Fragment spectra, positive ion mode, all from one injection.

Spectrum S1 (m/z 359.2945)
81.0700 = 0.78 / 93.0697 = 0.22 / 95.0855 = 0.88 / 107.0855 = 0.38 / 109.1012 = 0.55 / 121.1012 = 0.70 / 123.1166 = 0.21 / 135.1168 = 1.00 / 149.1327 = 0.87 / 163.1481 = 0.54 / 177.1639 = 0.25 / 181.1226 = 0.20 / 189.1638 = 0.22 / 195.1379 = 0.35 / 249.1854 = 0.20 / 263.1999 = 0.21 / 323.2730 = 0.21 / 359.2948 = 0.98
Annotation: C24H40O3, seen as [M+H-H2O]+. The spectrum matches Lithocholic acid, CC(CCC(=O)O)C1CCC2C3CCC4CC(O)CCC4(C)C3CCC12C (MSI level 2). Belongs to Lipids and lipid-like molecules > Steroids and steroid derivatives. Retention 6.7 min.
Assigned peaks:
  m/z 81.0700 C6H9+
  m/z 93.0697 C7H9+
  m/z 95.0855 C7H11+
  m/z 107.0855 C8H11+
  m/z 109.1012 C8H13+
  m/z 121.1012 C9H13+
  m/z 123.1166 C9H15+
  m/z 135.1168 C10H15+
  m/z 149.1327 C11H17+
  m/z 163.1481 C12H19+
  m/z 177.1639 C13H21+
  m/z 181.1226 C11H17O2+
  m/z 189.1638 C14H21+
  m/z 195.1379 C12H19O2+
  m/z 249.1854 C16H25O2+
  m/z 263.1999 C17H27O2+
  m/z 323.2730 C24H35+
  m/z 359.2948 C24H39O2+ precursor

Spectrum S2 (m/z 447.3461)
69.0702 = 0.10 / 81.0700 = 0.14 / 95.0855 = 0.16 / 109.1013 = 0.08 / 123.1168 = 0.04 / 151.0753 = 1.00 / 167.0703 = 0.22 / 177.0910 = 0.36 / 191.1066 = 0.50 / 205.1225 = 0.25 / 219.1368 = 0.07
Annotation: Ion formula C28H47O4+; adduct and structure open. Class: Prenol lipids. Retention 6.7 min.
Assigned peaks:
  m/z 69.0702 C5H9+
  m/z 81.0700 C6H9+
  m/z 95.0855 C7H11+
  m/z 109.1013 C8H13+
  m/z 123.1168 C9H15+
  m/z 151.0753 C9H11O2+
  m/z 167.0703 C9H11O3+
  m/z 177.0910 C11H13O2+
  m/z 191.1066 C12H15O2+
  m/z 205.1225 C13H17O2+

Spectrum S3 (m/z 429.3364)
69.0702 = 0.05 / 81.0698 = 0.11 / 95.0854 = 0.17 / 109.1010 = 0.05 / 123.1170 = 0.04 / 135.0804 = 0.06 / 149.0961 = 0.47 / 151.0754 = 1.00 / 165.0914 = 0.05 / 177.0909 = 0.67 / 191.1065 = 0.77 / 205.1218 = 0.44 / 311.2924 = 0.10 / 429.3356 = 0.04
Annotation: Ion formula C28H45O3+; adduct and structure open. Class: Prenol lipids. Retention 6.7 min.
Assigned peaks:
  m/z 69.0702 C5H9+
  m/z 81.0698 C6H9+
  m/z 95.0854 C7H11+
  m/z 109.1010 C8H13+
  m/z 123.1170 C9H15+
  m/z 135.0804 C9H11O+
  m/z 149.0961 C10H13O+
  m/z 151.0754 C9H11O2+
  m/z 165.0914 C10H13O2+
  m/z 177.0909 C11H13O2+
  m/z 191.1065 C12H15O2+
  m/z 205.1218 C13H17O2+
  m/z 429.3356 C28H45O3+ precursor
Possible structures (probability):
  13'-Carboxy-gamma-tocopherol, Cc1c(O)cc2c(c1C)OC(C)(CCCC(C)CCCC(C)CCCC(C)C(=O)O)CC2 as [M+H-H2O]+ (0.14)
  CC(C)=CCCC(C)=CCCC(C)=CCCC(C)(O)CCc1cc(O)c(C)c(C)c1O as [M+H]+ (0.05)
  CC(C)=CCCC(C)=CCCC(C)=CCCC(C)(O)CCc1c(C)c(O)cc(C)c1O as [M+H]+ (0.04)
  none of these (0.77)

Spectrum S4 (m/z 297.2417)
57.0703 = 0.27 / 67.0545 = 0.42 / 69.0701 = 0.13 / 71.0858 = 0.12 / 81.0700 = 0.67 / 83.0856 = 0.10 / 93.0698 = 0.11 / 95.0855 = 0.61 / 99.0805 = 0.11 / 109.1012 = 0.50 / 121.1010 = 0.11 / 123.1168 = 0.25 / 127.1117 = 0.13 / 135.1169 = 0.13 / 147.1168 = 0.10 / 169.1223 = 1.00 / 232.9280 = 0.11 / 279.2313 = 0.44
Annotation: Ion formula C18H33O3+; adduct and structure open. Retention 6.7 min.
Assigned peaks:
  m/z 57.0703 C4H9+
  m/z 67.0545 C5H7+
  m/z 69.0701 C5H9+
  m/z 71.0858 C5H11+
  m/z 81.0700 C6H9+
  m/z 83.0856 C6H11+
  m/z 93.0698 C7H9+
  m/z 95.0855 C7H11+
  m/z 99.0805 C6H11O+
  m/z 109.1012 C8H13+
  m/z 121.1010 C9H13+
  m/z 123.1168 C9H15+
  m/z 127.1117 C8H15O+
  m/z 135.1169 C10H15+
  m/z 147.1168 C11H15+
  m/z 169.1223 C10H17O2+
  m/z 279.2313 C18H31O2+

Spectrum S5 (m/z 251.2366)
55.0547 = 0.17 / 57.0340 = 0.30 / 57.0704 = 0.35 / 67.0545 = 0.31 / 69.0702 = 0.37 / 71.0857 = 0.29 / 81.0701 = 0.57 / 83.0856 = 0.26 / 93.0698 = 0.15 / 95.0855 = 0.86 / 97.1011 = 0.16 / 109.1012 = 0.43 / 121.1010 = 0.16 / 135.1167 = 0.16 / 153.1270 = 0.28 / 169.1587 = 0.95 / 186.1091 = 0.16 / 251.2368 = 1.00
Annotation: Ion formula C17H31O+; adduct and structure open. Class: Organooxygen compounds. Retention 6.8 min.
Assigned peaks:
  m/z 55.0547 C4H7+
  m/z 57.0340 C3H5O+
  m/z 57.0704 C4H9+
  m/z 67.0545 C5H7+
  m/z 69.0702 C5H9+
  m/z 71.0857 C5H11+
  m/z 81.0701 C6H9+
  m/z 83.0856 C6H11+
  m/z 93.0698 C7H9+
  m/z 95.0855 C7H11+
  m/z 97.1011 C7H13+
  m/z 109.1012 C8H13+
  m/z 121.1010 C9H13+
  m/z 135.1167 C10H15+
  m/z 153.1270 C10H17O+
  m/z 169.1587 C11H21O+
  m/z 251.2368 C17H31O+ precursor

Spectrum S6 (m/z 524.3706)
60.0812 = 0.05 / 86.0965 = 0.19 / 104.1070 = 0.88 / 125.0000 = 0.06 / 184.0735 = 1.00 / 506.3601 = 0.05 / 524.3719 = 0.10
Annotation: Fragments are those of a lysophosphatidylcholine. Mass fits LPC 18:0, C26H54NO7P, as [M+H]+. Retention 6.9 min.
Assigned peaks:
  m/z 60.0812 C3H10N+
  m/z 86.0965 C5H12N+
  m/z 104.1070 C5H14NO+
  m/z 125.0000 C2H6O4P+
  m/z 184.0735 C5H15NO4P+
  m/z 506.3601 C26H53NO6P+
  m/z 524.3719 C26H55NO7P+ precursor

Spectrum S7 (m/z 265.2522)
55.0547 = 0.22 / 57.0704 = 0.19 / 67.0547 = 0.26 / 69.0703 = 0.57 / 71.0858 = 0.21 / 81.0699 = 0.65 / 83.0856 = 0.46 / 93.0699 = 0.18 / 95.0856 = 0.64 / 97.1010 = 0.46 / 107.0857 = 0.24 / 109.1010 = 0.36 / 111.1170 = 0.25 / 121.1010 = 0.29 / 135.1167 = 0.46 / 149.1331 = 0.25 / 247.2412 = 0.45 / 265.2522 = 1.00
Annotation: FA 18:1, C18H34O2, [M+H-H2O]+ (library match). Retention 6.9 min.
Assigned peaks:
  m/z 55.0547 C4H7+
  m/z 57.0704 C4H9+
  m/z 67.0547 C5H7+
  m/z 69.0703 C5H9+
  m/z 71.0858 C5H11+
  m/z 81.0699 C6H9+
  m/z 83.0856 C6H11+
  m/z 93.0699 C7H9+
  m/z 95.0856 C7H11+
  m/z 97.1010 C7H13+
  m/z 107.0857 C8H11+
  m/z 109.1010 C8H13+
  m/z 111.1170 C8H15+
  m/z 121.1010 C9H13+
  m/z 135.1167 C10H15+
  m/z 149.1331 C11H17+
  m/z 247.2412 C18H31+
  m/z 265.2522 C18H33O+ precursor

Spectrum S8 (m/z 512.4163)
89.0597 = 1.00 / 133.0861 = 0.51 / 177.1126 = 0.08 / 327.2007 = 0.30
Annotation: C26H58NO8+; most likely C26H54O8 as [M+NH4]+. No structure assigned. Retention 6.9 min.
Assigned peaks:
  m/z 89.0597 C4H9O2+
  m/z 133.0861 C6H13O3+
  m/z 177.1126 C8H17O4+
  m/z 327.2007 C14H31O8+
Possible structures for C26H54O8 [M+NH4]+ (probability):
  Dodecylheptaglycol, CCCCCCCCCCCCOCCOCCOCCOCCOCCOCCOCCO (0.30)
  CCCCCCCCCCC(C)OCCOCCOCCOCCOCCOCCOCCO (in silico) (0.05)
  none of these (0.65)

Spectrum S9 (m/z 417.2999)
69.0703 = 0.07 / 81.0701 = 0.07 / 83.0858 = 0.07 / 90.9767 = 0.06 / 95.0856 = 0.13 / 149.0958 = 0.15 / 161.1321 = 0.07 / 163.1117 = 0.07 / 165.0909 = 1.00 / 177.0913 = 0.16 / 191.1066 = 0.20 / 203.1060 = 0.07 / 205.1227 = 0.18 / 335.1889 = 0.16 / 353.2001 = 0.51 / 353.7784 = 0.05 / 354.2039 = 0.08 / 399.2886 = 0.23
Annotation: Ion formula C26H41O4+; adduct and structure open. Retention 7.0 min.
Assigned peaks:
  m/z 69.0703 C5H9+
  m/z 81.0701 C6H9+
  m/z 83.0858 C6H11+
  m/z 95.0856 C7H11+
  m/z 149.0958 C10H13O+
  m/z 161.1321 C12H17+
  m/z 163.1117 C11H15O+
  m/z 165.0909 C10H13O2+
  m/z 177.0913 C11H13O2+
  m/z 191.1066 C12H15O2+
  m/z 203.1060 C13H15O2+
  m/z 205.1227 C13H17O2+
  m/z 399.2886 C26H39O3+
Possible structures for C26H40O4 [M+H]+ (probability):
  CC(=CCCC(C)CCCC1(C)CCc2c(C)c(O)c(C)c(C)c2O1)CCC(=O)O (in silico) (0.05)
  CC(=CCCCCC(C)C(=O)O)CCCC1(C)CCc2c(C)c(O)c(C)c(C)c2O1 (0.03)
  CCCCCCCC=CC1(C)CCc2c(C)c(OCCCC(=O)O)c(C)c(C)c2O1 (0.03)
  none of these (0.89)

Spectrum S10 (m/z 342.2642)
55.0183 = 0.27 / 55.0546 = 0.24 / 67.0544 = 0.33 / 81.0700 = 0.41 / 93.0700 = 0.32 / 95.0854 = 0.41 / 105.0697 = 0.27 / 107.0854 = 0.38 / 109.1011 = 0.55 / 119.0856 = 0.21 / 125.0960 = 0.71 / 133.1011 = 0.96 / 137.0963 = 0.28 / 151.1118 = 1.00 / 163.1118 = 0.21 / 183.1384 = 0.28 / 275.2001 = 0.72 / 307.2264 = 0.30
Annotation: Ion formula C19H36NO4+; adduct and structure open. Retention 7.0 min.
Assigned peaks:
  m/z 55.0183 C3H3O+
  m/z 55.0546 C4H7+
  m/z 67.0544 C5H7+
  m/z 81.0700 C6H9+
  m/z 93.0700 C7H9+
  m/z 95.0854 C7H11+
  m/z 105.0697 C8H9+
  m/z 107.0854 C8H11+
  m/z 109.1011 C8H13+
  m/z 119.0856 C9H11+
  m/z 125.0960 C8H13O+
  m/z 133.1011 C10H13+
  m/z 137.0963 C9H13O+
  m/z 151.1118 C10H15O+
  m/z 163.1118 C11H15O+
  m/z 183.1384 C11H19O2+
  m/z 275.2001 C18H27O2+
  m/z 307.2264 C19H31O3+

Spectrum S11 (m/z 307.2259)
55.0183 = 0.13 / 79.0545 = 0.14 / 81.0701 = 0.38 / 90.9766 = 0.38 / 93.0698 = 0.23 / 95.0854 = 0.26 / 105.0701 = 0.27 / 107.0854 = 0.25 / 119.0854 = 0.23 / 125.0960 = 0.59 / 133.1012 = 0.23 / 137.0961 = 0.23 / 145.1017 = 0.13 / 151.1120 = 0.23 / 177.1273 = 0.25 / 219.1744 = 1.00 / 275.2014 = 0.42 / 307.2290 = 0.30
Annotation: Ion formula C19H31O3+; adduct and structure open. Retention 7.1 min.
Assigned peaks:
  m/z 55.0183 C3H3O+
  m/z 79.0545 C6H7+
  m/z 81.0701 C6H9+
  m/z 93.0698 C7H9+
  m/z 95.0854 C7H11+
  m/z 105.0701 C8H9+
  m/z 107.0854 C8H11+
  m/z 119.0854 C9H11+
  m/z 125.0960 C8H13O+
  m/z 133.1012 C10H13+
  m/z 137.0961 C9H13O+
  m/z 145.1017 C11H13+
  m/z 151.1120 C10H15O+
  m/z 177.1273 C12H17O+
  m/z 219.1744 C15H23O+
  m/z 275.2014 C18H27O2+
  m/z 307.2290 C19H31O3+ precursor

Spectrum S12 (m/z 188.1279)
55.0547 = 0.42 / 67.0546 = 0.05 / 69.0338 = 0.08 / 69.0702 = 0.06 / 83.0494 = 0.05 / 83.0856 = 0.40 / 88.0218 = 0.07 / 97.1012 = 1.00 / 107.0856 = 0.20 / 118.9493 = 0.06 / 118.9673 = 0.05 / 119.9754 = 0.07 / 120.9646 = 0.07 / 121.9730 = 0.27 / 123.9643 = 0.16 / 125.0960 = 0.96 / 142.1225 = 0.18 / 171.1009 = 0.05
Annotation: C9H18NO3+; most likely C9H17NO3 as [M+H]+. No structure assigned. Retention 7.1 min.
Assigned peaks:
  m/z 55.0547 C4H7+
  m/z 67.0546 C5H7+
  m/z 69.0338 C4H5O+
  m/z 69.0702 C5H9+
  m/z 83.0494 C5H7O+
  m/z 83.0856 C6H11+
  m/z 97.1012 C7H13+
  m/z 107.0856 C8H11+
  m/z 125.0960 C8H13O+
  m/z 142.1225 C8H16NO+
  m/z 171.1009 C9H15O3+

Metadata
Sample origin: Mus musculus
MS platform: Q Exactive
Preparation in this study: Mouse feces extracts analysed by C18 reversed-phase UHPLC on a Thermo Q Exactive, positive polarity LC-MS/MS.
Run details: medium: high-fat diet; material: feces; genotype: Fpr1 knockout
Study: SEED - Fpr1
